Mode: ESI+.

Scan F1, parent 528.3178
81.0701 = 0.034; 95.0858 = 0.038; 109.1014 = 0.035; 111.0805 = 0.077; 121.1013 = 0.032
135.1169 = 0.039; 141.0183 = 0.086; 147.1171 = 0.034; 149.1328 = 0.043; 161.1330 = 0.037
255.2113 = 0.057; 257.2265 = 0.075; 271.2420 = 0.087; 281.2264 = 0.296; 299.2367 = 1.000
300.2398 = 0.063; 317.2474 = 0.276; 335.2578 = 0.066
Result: Likely formula C27H42O9 ([M+NH4]+, ion C27H46NO9+). Likely class: Steroids and steroid derivatives. RT = 4.1 min.
Peak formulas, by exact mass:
- 111.0805 = C7H11O+
- 141.0183 = C6H5O4+
- 149.1328 = C11H17+
- 255.2113 = C19H27+
- 257.2265 = C19H29+
- 271.2420 = C20H31+
- 281.2264 = C21H29+
- 299.2367 = C21H31O+
- 317.2474 = C21H33O2+
- 335.2578 = C21H35O3+ loss of C6H11NO6

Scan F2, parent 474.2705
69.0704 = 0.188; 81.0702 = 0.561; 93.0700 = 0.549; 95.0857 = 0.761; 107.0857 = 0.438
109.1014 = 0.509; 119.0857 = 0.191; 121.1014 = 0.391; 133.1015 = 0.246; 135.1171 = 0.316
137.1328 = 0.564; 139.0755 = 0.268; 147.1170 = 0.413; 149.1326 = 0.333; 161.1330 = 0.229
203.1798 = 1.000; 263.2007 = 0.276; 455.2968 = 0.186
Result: Likely formula C23H36O9 ([M+NH4]+, ion C23H40NO9+). RT = 4.1 min.
Peak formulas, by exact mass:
- 69.0704 = C5H9+
- 81.0702 = C6H9+
- 93.0700 = C7H9+
- 95.0857 = C7H11+
- 107.0857 = C8H11+
- 109.1014 = C8H13+
- 119.0857 = C9H11+
- 121.1014 = C9H13+
- 133.1015 = C10H13+
- 135.1171 = C10H15+
- 137.1328 = C10H17+
- 139.0755 = C8H11O2+
- 147.1170 = C11H15+
- 149.1326 = C11H17+
- 161.1330 = C12H17+
- 203.1798 = C15H23+
- 263.2007 = C17H27O2+

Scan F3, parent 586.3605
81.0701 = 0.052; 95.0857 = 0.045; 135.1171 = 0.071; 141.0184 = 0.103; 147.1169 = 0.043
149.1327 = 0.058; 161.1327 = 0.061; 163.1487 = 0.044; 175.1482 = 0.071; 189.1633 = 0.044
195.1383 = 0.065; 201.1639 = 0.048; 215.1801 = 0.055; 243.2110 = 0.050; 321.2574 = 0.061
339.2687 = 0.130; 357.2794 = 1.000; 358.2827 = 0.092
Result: Likely formula C30H48O10 ([M+NH4]+, ion C30H52NO10+). RT = 4.1 min.
Peak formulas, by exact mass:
- 81.0701 = C6H9+
- 95.0857 = C7H11+
- 135.1171 = C10H15+
- 141.0184 = C6H5O4+
- 147.1169 = C11H15+
- 149.1327 = C11H17+
- 161.1327 = C12H17+
- 163.1487 = C12H19+
- 175.1482 = C13H19+
- 189.1633 = C14H21+
- 195.1383 = C12H19O2+
- 201.1639 = C15H21+
- 215.1801 = C16H23+
- 243.2110 = C18H27+
- 321.2574 = C24H33+
- 357.2794 = C24H37O2+
Structure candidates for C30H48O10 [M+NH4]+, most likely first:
- CC(CCC(=O)O)C1CCC2C3C(O)CC4CC(OC5OC(C(=O)O)C(O)C(O)C5O)CCC4(C)C3CCC12C: 14%
- chenodeoxycholoyl-24-O-(beta-glucuronate), CC(CCC(=O)OC1OC(C(=O)O)C(O)C(O)C1O)C1CCC2C3C(O)CC4CC(O)CCC4(C)C3CCC12C: 11%
- hyodeoxycholate 6-O-(beta-glucuronate), CC(CCC(=O)O)C1CCC2C3CC(OC4OC(C(=O)O)C(O)C(O)C4O)C4CC(O)CCC4(C)C3CCC12C: 6%
- deoxycholic acid 3-glucuronide, CC(CCC(=O)O)C1CCC2C3CCC4CC(OC5OC(C(=O)O)C(O)C(O)C5O)CCC4(C)C3CC(O)C12C: 5%
- other: 64%

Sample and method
Species: Homo sapiens
MS platform: Q Exactive
Preparation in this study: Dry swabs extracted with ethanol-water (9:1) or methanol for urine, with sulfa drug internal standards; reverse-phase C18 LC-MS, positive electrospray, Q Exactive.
Material: urine
Clinical group: healthy
Extract: methanol
Method: C18 positive ESI, Q Exactive
Project: Amerindians UrbanizationGradient
